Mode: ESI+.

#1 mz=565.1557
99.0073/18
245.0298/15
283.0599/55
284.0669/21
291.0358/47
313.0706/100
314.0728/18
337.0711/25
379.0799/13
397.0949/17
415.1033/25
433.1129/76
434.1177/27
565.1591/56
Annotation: Tentative: Isovitexin 2''-O-arabinoside (C26H28O14, [M+H]+), O=c1cc(-c2ccc(O)cc2)oc2cc(O)c(C3OC(CO)C(O)C(O)C3OC3OCC(O)C(O)C3O)c(O)c12, or a close isomer. The isomer O=c1c(-c2ccc(O)cc2)coc2c(C3OC(CO)C(O)C(OC4OCC(O)C(O)C4O)C3O)c(O)cc(O)c12 fits about as well. RT 1.7 min.
Peak assignments: 283.0599 C16H11O5+; 284.0669 C16H12O5+•; 313.0706 C17H13O6+; 337.0711 C19H13O6+; 415.1033 C21H19O9+; 433.1129 C21H21O10+; 565.1591 C26H29O14+ (precursor)

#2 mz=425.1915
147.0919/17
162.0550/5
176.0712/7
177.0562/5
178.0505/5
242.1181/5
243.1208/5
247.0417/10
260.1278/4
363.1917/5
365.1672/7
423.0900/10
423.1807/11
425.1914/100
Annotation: Ion formula C20H29N2O8+; adduct and structure open. This ion alone may not settle the call. RT 1.8 min.
Peak assignments: 147.0919 C9H11N2+; 162.0550 C9H8NO2+; 176.0712 C10H10NO2+; 177.0562 C13H7N+•; 178.0505 C9H8NO3+; 242.1181 C15H16NO2+; 260.1278 C15H18NO3+; 363.1917 C19H27N2O5+ loss of CH2O3; 425.1914 C20H29N2O8+ (precursor)

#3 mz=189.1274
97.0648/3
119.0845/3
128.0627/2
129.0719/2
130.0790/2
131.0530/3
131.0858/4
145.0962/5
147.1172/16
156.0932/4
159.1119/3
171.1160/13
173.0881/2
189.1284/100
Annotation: Ion formula C13H17O+; adduct and structure open. RT 1.8 min.
Peak assignments: 97.0648 C6H9O+ loss of C7H8; 119.0845 C9H11+ loss of C4H6O; 128.0627 C10H8+•; 131.0858 C10H11+ loss of C3H6O; 147.1172 C11H15+ loss of C2H2O; 156.0932 C12H12+•; 171.1160 C13H15+ loss of H2O; 189.1284 C13H17O+ (precursor)
Candidates for C13H16O [M+H]+, with the chance of each: 5-ethenyl-4a-methyl-3,4,7,8-tetrahydronaphthalen-2-one, C=CC1=CCCC2=CC(=O)CCC12C: 0.14; 2-methyl-3-prop-2-enyl-1,6,7,7a-tetrahydroinden-5-one, C=CCC1=C(C)CC2CCC(=O)C=C12: 0.13; 4-(2,3,5-trimethylphenyl)but-3-en-2-one, CC(=O)C=Cc1cc(C)cc(C)c1C: 0.08; 4-(2,3,4-trimethylphenyl)but-3-en-2-one, CC(=O)C=Cc1ccc(C)c(C)c1C: 0.04; something else: 0.61

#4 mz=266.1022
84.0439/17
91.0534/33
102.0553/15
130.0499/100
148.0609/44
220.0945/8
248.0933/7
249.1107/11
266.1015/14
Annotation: [M+H]+ of N-Phenylacetylglutamic acid (C13H15NO5); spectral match. O=C(O)CCC(NC(=O)Cc1ccccc1)C(=O)O Regioisomers cannot be ruled out by MS2. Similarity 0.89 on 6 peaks. RT 1.9 min.
Peak assignments: 84.0439 C4H6NO+; 91.0534 C7H7+ benzyl/tropylium; 102.0553 C4H8NO2+; 130.0499 C5H8NO3+; 148.0609 C5H10NO4+; 266.1015 C13H16NO5+ (precursor)

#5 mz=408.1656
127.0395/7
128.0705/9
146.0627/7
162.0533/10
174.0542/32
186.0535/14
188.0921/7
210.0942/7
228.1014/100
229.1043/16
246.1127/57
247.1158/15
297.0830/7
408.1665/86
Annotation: C20H26NO8+; most likely C20H25NO8 as [M+H]+. No structure assigned. RT 1.9 min.
Peak assignments: 127.0395 C6H7O3+; 128.0705 C6H10NO2+; 174.0542 C10H8NO2+; 188.0921 C8H14NO4+; 228.1014 C14H14NO2+; 246.1127 C14H16NO3+; 408.1665 C20H26NO8+ (precursor)

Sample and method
Source: Citrus sinensis
Acquired on: maXis 4G
Preparation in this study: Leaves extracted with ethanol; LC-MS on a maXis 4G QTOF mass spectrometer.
Method: maXis 4G LC-MS
Extract: ethanol
Material: leaf
Title: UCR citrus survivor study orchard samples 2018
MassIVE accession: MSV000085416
